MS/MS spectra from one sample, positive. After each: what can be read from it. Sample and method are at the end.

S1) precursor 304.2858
56.050	8	C3H6N+
57.070	18	C4H9+
58.066	14	C3H8N+
60.042	2
74.060	25	C3H8NO+
86.058	4
88.074	12	C4H10NO+
118.085	8	C5H12NO2+ loss of C12H26O
122.080	16	C4H12NO3+ loss of C13H26
242.247	3
256.264	95	C16H34NO+ loss of CH4O2
286.273	5	C17H36NO2+ loss of H2O
304.284	100	C17H38NO3+ (precursor)
ID: The ion is C17H38NO3+. Likely class: Organonitrogen compounds. Observed at 1550 s.
Chance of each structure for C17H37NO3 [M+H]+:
0.52 N,N-bis(2-hydroxyethyl)tridecan-1-amine oxide, CCCCCCCCCCCCC[N+]([O-])(CCO)CCO
0.48 other

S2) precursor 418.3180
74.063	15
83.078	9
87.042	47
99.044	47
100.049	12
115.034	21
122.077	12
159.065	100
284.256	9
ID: No annotation. Observed at 1551 s.

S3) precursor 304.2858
56.049	10	C3H6N+
57.067	7
58.065	9	C3H8N+
68.050	3
71.087	5
74.058	9
88.075	16	C4H10NO+
104.068	3
106.080	3
118.083	7
122.080	12	C4H12NO3+ loss of C13H26
256.263	100	C16H34NO+ loss of CH4O2
286.279	6
304.285	97	C17H38NO3+ (precursor)
ID: The ion is C17H38NO3+. Likely class: Organonitrogen compounds. Observed at 1552 s.
Chance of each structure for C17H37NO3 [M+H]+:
0.52 N,N-bis(2-hydroxyethyl)tridecan-1-amine oxide, CCCCCCCCCCCCC[N+]([O-])(CCO)CCO
0.48 other

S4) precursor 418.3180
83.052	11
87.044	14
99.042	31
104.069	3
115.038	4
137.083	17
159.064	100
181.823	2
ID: No annotation. Observed at 1553 s.

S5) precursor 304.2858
56.049	18	C3H6N+
57.070	42	C4H9+
58.063	28
71.083	12
74.061	25	C3H8NO+
85.100	9	C6H13+
86.064	2
88.076	20	C4H10NO+
107.087	6
118.083	23
122.078	5
189.131	2
242.256	2
256.265	100	C16H34NO+ loss of CH4O2
268.258	4
304.282	94	C17H38NO3+ (precursor)
ID: The ion is C17H38NO3+. Likely class: Organonitrogen compounds. Observed at 1562 s.
Chance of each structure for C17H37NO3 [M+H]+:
0.52 N,N-bis(2-hydroxyethyl)tridecan-1-amine oxide, CCCCCCCCCCCCC[N+]([O-])(CCO)CCO
0.48 other

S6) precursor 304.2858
57.069	28	C4H9+
58.060	8
60.041	10
71.086	8	C5H11+
72.084	3
74.059	42	C3H8NO+
85.095	6
86.055	5
88.075	36	C4H10NO+
104.067	7
118.083	7
122.080	41	C4H12NO3+ loss of C13H26
132.103	4
256.265	100	C16H34NO+ loss of CH4O2
258.246	3
304.284	44	C17H38NO3+ (precursor)
ID: The ion is C17H38NO3+. Likely class: Organonitrogen compounds. Observed at 1565 s.
Chance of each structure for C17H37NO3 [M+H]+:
0.51 N,N-bis(2-hydroxyethyl)tridecan-1-amine oxide, CCCCCCCCCCCCC[N+]([O-])(CCO)CCO
0.49 other

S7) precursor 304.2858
56.047	15
57.070	26	C4H9+
58.059	5
60.041	12
71.082	14
74.059	15	C3H8NO+
88.074	14	C4H10NO+
118.084	4
122.079	23
256.264	100	C16H34NO+ loss of CH4O2
257.263	3
286.274	5	C17H36NO2+ loss of H2O
304.283	63	C17H38NO3+ (precursor)
ID: The ion is C17H38NO3+. Likely class: Organonitrogen compounds. Observed at 1576 s.
Chance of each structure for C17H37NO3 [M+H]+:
0.52 N,N-bis(2-hydroxyethyl)tridecan-1-amine oxide, CCCCCCCCCCCCC[N+]([O-])(CCO)CCO
0.48 other

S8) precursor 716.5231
57.068	14
67.051	28
69.067	33
79.054	6	C6H7+
81.069	68	C6H9+
83.046	11
83.084	51	C6H11+
95.086	100	C7H11+
97.076	10
109.098	37
111.079	21	C7H11O+
111.114	50
121.101	37	C9H13+
123.109	15
135.109	20
149.138	9
151.144	21
219.213	15
237.217	6
240.213	5
266.173	14	C15H24NO3+
280.262	33	C18H34NO+
311.258	12	C19H35O3+
311.787	8
339.281	6
514.928	14
575.506	10	C37H67O4+ loss of C2H8NO4P
ID: [M+H]+ of PE 34:2, C39H74NO8P. Observed at 1578 s.

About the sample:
Instrument: 6530A Q-TOF LC/MS
Run type: pooled QC
Study: Vibrio cholerae in planktonic and biofilm growth modes exposed to Ag nanoparticles
Repository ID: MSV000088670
